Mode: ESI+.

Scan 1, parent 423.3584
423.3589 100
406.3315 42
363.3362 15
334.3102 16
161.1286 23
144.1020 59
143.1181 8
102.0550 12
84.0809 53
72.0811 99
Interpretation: Composition C25H47N2O3+; not identified further. Confidence 0.99. RT 354 s.
Assigned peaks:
m/z 72.0811 C4H10N+
m/z 84.0809 C5H10N+
m/z 102.0550 C4H8NO2+
m/z 143.1181 C7H15N2O+
m/z 144.1020 C7H14NO2+
m/z 161.1286 C7H17N2O2+
m/z 334.3102 C22H40NO+ (C3H7NO2 lost)
m/z 363.3362 C23H43N2O+ (C2H4O2 lost)
m/z 406.3315 C25H44NO3+ (NH3 lost)
m/z 423.3589 C25H47N2O3+ precursor

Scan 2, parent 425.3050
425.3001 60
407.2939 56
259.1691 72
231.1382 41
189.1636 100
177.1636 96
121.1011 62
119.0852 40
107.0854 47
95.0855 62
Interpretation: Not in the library, but it fragments like Betulonic acid (C=C(C)C1CCC2(C(=O)O)CCC3(C)C(CCC4C5(C)CCC(=O)C(C)(C)C5CCC43C)C12) offset by -30.0470 = -C2H6. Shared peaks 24, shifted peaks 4. Likely C28H40O3, observed as [M+H]+. The link is tentative. RT 360 s.
Assigned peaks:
m/z 95.0855 C7H11+
m/z 107.0854 C8H11+
m/z 119.0852 C9H11+
m/z 177.1636 C13H21+
m/z 189.1636 C14H21+
m/z 259.1691 C17H23O2+
m/z 407.2939 C28H39O2+ (H2O lost)
m/z 425.3001 C28H41O3+ precursor

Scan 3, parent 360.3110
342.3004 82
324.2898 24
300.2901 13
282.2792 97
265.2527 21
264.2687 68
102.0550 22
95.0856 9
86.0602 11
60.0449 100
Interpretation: [M+H]+ of Cer 20:0;O3, C20H41NO4; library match, given at the level the spectrum supports. RT 385 s.
Assigned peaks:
m/z 60.0449 C2H6NO+
m/z 86.0602 C4H8NO+
m/z 95.0856 C7H11+
m/z 102.0550 C4H8NO2+
m/z 264.2687 C18H34N+ (C2H8O4 lost)
m/z 265.2527 C18H33O+ (C2H9NO3 lost)
m/z 282.2792 C18H36NO+ (C2H6O3 lost)
m/z 300.2901 C18H38NO2+ (C2H4O2 lost)
m/z 324.2898 C20H38NO2+ (2 H2O lost)
m/z 342.3004 C20H40NO3+ (H2O lost)

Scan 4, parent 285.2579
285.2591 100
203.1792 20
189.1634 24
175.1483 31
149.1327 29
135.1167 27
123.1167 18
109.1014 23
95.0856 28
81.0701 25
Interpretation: Formula only (level 4): ion C21H33+; adduct uncertain. RT 357 s.
Assigned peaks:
m/z 81.0701 C6H9+
m/z 95.0856 C7H11+
m/z 109.1014 C8H13+
m/z 123.1167 C9H15+
m/z 135.1167 C10H15+
m/z 149.1327 C11H17+
m/z 175.1483 C13H19+
m/z 189.1634 C14H21+ (C7H12 lost)
m/z 203.1792 C15H23+ (C6H10 lost)
m/z 285.2591 C21H33+ precursor

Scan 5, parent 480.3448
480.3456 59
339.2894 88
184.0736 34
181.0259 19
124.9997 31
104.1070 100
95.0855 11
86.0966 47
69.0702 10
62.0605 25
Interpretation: Likely formula C24H50NO6P ([M+H]+, ion C24H51NO6P+). Confidence 0.96. RT 389 s.
Assigned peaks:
m/z 62.0605 C2H8NO+
m/z 69.0702 C5H9+
m/z 86.0966 C5H12N+
m/z 95.0855 C7H11+
m/z 104.1070 C5H14NO+
m/z 124.9997 C2H6O4P+
m/z 181.0259 C5H10O5P+
m/z 184.0736 C5H15NO4P+
m/z 339.2894 C21H39O3+
m/z 480.3456 C24H51NO6P+ precursor

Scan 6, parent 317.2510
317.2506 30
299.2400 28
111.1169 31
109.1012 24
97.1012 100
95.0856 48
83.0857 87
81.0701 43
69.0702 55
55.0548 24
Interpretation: Tentative composition C18H37O2S+. Confidence 0.69. RT 373 s.
Candidates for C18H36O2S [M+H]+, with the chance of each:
15% 17-methylsulfinylheptadecan-2-one, CC(=O)CCCCCCCCCCCCCCCS(C)=O
85% not listed
Assigned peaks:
m/z 55.0548 C4H7+
m/z 69.0702 C5H9+
m/z 81.0701 C6H9+
m/z 83.0857 C6H11+
m/z 95.0856 C7H11+
m/z 97.1012 C7H13+
m/z 109.1012 C8H13+
m/z 111.1169 C8H15+
m/z 299.2400 C18H35OS+ (H2O lost)
m/z 317.2506 C18H37O2S+ precursor

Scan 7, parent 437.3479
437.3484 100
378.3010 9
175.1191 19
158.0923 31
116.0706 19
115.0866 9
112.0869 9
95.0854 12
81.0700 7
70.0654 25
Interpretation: Likely formula C24H44N4O3 ([M+H]+, ion C24H45N4O3+). Confidence 0.97. RT 358 s.
Assigned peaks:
m/z 70.0654 C4H8N+
m/z 81.0700 C6H9+
m/z 95.0854 C7H11+
m/z 112.0869 C5H10N3+
m/z 115.0866 C5H11N2O+
m/z 116.0706 C5H10NO2+
m/z 158.0923 C6H12N3O2+
m/z 175.1191 C6H15N4O2+
m/z 378.3010 C23H40NO3+ (CH5N3 lost)
m/z 437.3484 C24H45N4O3+ precursor

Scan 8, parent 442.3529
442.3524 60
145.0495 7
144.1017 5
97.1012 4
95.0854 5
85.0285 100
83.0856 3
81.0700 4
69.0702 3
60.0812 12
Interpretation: Fragments are those of a acylcarnitine. Mass fits CAR 18:1;O, C25H47NO5, as [M+H]+. The places of the oxygens and of any double bond are not determined. RT 377 s.
Assigned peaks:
m/z 60.0812 C3H10N+
m/z 85.0285 C4H5O2+
m/z 95.0854 C7H11+
m/z 144.1017 C7H14NO2+
m/z 145.0495 C6H9O4+
m/z 442.3524 C25H48NO5+ precursor

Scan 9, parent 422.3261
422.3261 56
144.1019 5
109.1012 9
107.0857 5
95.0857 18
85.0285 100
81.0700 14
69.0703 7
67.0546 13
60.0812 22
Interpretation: Composition C25H44NO4+; not identified further. Confidence 1.00. RT 376 s.
Assigned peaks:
m/z 60.0812 C3H10N+
m/z 67.0546 C5H7+
m/z 69.0703 C5H9+
m/z 81.0700 C6H9+
m/z 85.0285 C4H5O2+
m/z 95.0857 C7H11+
m/z 107.0857 C8H11+
m/z 109.1012 C8H13+
m/z 144.1019 C7H14NO2+
m/z 422.3261 C25H44NO4+ precursor

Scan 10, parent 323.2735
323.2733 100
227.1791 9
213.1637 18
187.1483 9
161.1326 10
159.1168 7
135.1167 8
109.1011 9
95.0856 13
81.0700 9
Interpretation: Composition C24H35+; not identified further. Confidence 0.94. RT 409 s.
Assigned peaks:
m/z 81.0700 C6H9+
m/z 95.0856 C7H11+
m/z 109.1011 C8H13+
m/z 135.1167 C10H15+
m/z 159.1168 C12H15+
m/z 161.1326 C12H17+
m/z 187.1483 C14H19+
m/z 213.1637 C16H21+
m/z 227.1791 C17H23+ (C7H12 lost)
m/z 323.2733 C24H35+ precursor

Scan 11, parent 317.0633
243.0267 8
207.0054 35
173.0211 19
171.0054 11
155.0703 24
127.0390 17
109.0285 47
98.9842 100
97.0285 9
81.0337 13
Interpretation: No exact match. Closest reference: Glucose 6-phosphate, O=P(O)(O)OCC1OC(O)C(O)C(O)C1O ([M+H]+ 261.0370), shifted by +56.0262 (+C3H4O). 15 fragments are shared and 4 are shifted. Formula C9H17O10P, [M+H]+. The scaffold is a hypothesis. RT 386 s.
Assigned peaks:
m/z 81.0337 C5H5O+
m/z 97.0285 C5H5O2+
m/z 98.9842 H4O4P+
m/z 109.0285 C6H5O2+
m/z 127.0390 C6H7O3+
m/z 155.0703 C8H11O3+
m/z 171.0054 C3H8O6P+
m/z 207.0054 C6H8O6P+
m/z 243.0267 C6H12O8P+ (C3H6O2 lost)

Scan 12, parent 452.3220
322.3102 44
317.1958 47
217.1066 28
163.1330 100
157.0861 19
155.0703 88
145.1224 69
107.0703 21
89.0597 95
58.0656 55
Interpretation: Composition C22H46NO8+; not identified further. Confidence 0.99. RT 387 s.
Assigned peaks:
m/z 89.0597 C4H9O2+
m/z 107.0703 C4H11O3+
m/z 145.1224 C8H17O2+
m/z 155.0703 C8H11O3+
m/z 157.0861 C8H13O3+
m/z 163.1330 C8H19O3+
m/z 217.1066 C10H17O5+
m/z 322.3102 C21H40NO+

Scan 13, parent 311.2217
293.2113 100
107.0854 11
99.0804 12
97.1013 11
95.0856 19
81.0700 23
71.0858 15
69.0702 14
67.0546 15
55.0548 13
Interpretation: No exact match. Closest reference: 8-hydroxy-8-(3-octyloxiran-2-yl)octanoic acid, CCCCCCCCC1OC1C(O)CCCCCCC(=O)O ([M+H-H2O]+ 297.2424), shifted by +13.9793 (+O -H2). 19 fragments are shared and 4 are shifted. That gives C18H31O4+. The formula is firmer than the structure. RT 354 s.
Assigned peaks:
m/z 55.0548 C4H7+
m/z 67.0546 C5H7+
m/z 69.0702 C5H9+
m/z 71.0858 C5H11+
m/z 81.0700 C6H9+
m/z 95.0856 C7H11+
m/z 97.1013 C7H13+
m/z 99.0804 C6H11O+
m/z 107.0854 C8H11+
m/z 293.2113 C18H29O3+ (H2O lost)

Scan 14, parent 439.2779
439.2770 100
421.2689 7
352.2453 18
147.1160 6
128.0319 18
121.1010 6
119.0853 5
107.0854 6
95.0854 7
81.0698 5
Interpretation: Likely formula C21H40N2O6 ([M+Na]+, ion C21H40N2NaO6+). Likely class: Carboxylic acids and derivatives. Confidence 0.95. RT 366 s.
Candidates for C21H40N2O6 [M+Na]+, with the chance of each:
9% CCCCCCCCCCCCCC(O)CC(=O)NCC(=O)NC(CO)C(=O)O (in silico)
7% CC(C)CCCCCCCCCCC(O)CC(=O)NCC(=O)NC(CO)C(=O)O (in silico)
84% not listed
Assigned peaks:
m/z 81.0698 C6H9+
m/z 95.0854 C7H11+
m/z 107.0854 C8H11+
m/z 119.0853 C9H11+
m/z 128.0319 C3H7NNaO3+
m/z 147.1160 C11H15+
m/z 352.2453 C18H35NNaO4+ (C3H5NO2 lost)
m/z 439.2770 C21H40N2NaO6+ precursor

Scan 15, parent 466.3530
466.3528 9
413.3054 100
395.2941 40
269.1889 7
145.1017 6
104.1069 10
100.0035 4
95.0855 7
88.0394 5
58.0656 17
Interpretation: Likely formula C27H44O5 ([M+NH4]+, ion C27H48NO5+). Confidence 0.90. RT 353 s.
Candidates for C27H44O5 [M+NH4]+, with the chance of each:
13% 7beta,12alpha-Dihydroxy-3-oxo-5beta-cholestan-26-oic acid, CC(CCCC(C)C1CCC2C3C(O)CC4CC(=O)CCC4(C)C3CC(O)C12C)C(=O)O
87% not listed
Assigned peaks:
m/z 95.0855 C7H11+
m/z 145.1017 C11H13+
m/z 395.2941 C27H39O2+ (H9NO3 lost)
m/z 413.3054 C27H41O3+ (2 H2O + NH3 lost)
m/z 466.3528 C27H48NO5+ precursor

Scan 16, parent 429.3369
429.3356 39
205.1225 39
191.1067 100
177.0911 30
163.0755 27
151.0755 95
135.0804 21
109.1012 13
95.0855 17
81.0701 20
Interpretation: Composition C28H45O3+; not identified further. Confidence 0.99. RT 388 s.
Assigned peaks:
m/z 81.0701 C6H9+
m/z 95.0855 C7H11+
m/z 109.1012 C8H13+
m/z 135.0804 C9H11O+
m/z 151.0755 C9H11O2+
m/z 163.0755 C10H11O2+
m/z 177.0911 C11H13O2+
m/z 191.1067 C12H15O2+
m/z 205.1225 C13H17O2+
m/z 429.3356 C28H45O3+ precursor

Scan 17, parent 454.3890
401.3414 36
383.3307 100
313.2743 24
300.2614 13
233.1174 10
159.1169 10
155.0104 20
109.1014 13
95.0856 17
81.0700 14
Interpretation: 5beta-cholestane-3alpha,7alpha,12alpha,26-tetrol, CC(CO)CCCC(C)C1CCC2C3C(O)CC4CC(O)CCC4(C)C3CC(O)C12C or a close isomer (C27H48O4, [M+NH4]+). Confidence 0.90. RT 363 s.
Candidates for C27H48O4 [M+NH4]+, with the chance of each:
26% 5beta-cholestane-3alpha,7alpha,12alpha,26-tetrol, CC(CO)CCCC(C)C1CCC2C3C(O)CC4CC(O)CCC4(C)C3CC(O)C12C
11% Cholestane-3,7,12,25-tetrol, CC(CCCC(C)(C)O)C1CCC2C3C(O)CC4CC(O)CCC4(C)C3CC(O)C12C
6% 5alpha-Cholestane-3alpha,7alpha,16alpha,26-tetrol, CC(CO)CCCC(C)C1C(O)CC2C3C(O)CC4CC(O)CCC4(C)C3CCC21C
5% 5beta-Cholestane-3alpha,7alpha,12alpha,23-tetrol, CC(C)CC(O)CC(C)C1CCC2C3C(O)CC4CC(O)CCC4(C)C3CC(O)C12C
5% 5beta-cholestane-3alpha,7alpha,12alpha,24-tetrol, CC(C)C(O)CCC(C)C1CCC2C3C(O)CC4CC(O)CCC4(C)C3CC(O)C12C
47% not listed
Assigned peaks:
m/z 81.0700 C6H9+
m/z 95.0856 C7H11+
m/z 109.1014 C8H13+
m/z 159.1169 C12H15+
m/z 313.2743 C19H37O3+
m/z 383.3307 C27H43O+ (H9NO3 lost)
m/z 401.3414 C27H45O2+ (2 H2O + NH3 lost)

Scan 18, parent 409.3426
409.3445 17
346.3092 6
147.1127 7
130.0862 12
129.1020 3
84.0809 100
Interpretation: Likely formula C24H44N2O3 ([M+H]+, ion C24H45N2O3+). Likely class: Carboxylic acids and derivatives. Confidence 0.99. RT 359 s.
Assigned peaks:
m/z 84.0809 C5H10N+
m/z 130.0862 C6H12NO2+
m/z 147.1127 C6H15N2O2+
m/z 409.3445 C24H45N2O3+ precursor

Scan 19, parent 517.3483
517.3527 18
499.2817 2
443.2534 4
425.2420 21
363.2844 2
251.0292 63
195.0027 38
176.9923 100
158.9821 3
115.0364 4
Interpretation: No annotation. RT 410 s.

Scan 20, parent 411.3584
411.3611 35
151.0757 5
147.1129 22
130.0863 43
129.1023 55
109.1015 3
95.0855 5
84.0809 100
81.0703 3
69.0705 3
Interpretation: Likely formula C24H46N2O3 ([M+H]+, ion C24H47N2O3+). Confidence 1.00. RT 380 s.
Assigned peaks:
m/z 84.0809 C5H10N+
m/z 95.0855 C7H11+
m/z 129.1023 C6H13N2O+
m/z 130.0863 C6H12NO2+
m/z 147.1129 C6H15N2O2+
m/z 151.0757 C9H11O2+
m/z 411.3611 C24H47N2O3+ precursor

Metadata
Source given for the study: environmental samples
Mass spectrometer: Q Exactive
Method: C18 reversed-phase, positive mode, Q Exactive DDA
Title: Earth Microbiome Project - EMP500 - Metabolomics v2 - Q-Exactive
Keywords: Earth Microbiome Project, Sequencing, Soil, Sediment, Animal, Water
Repository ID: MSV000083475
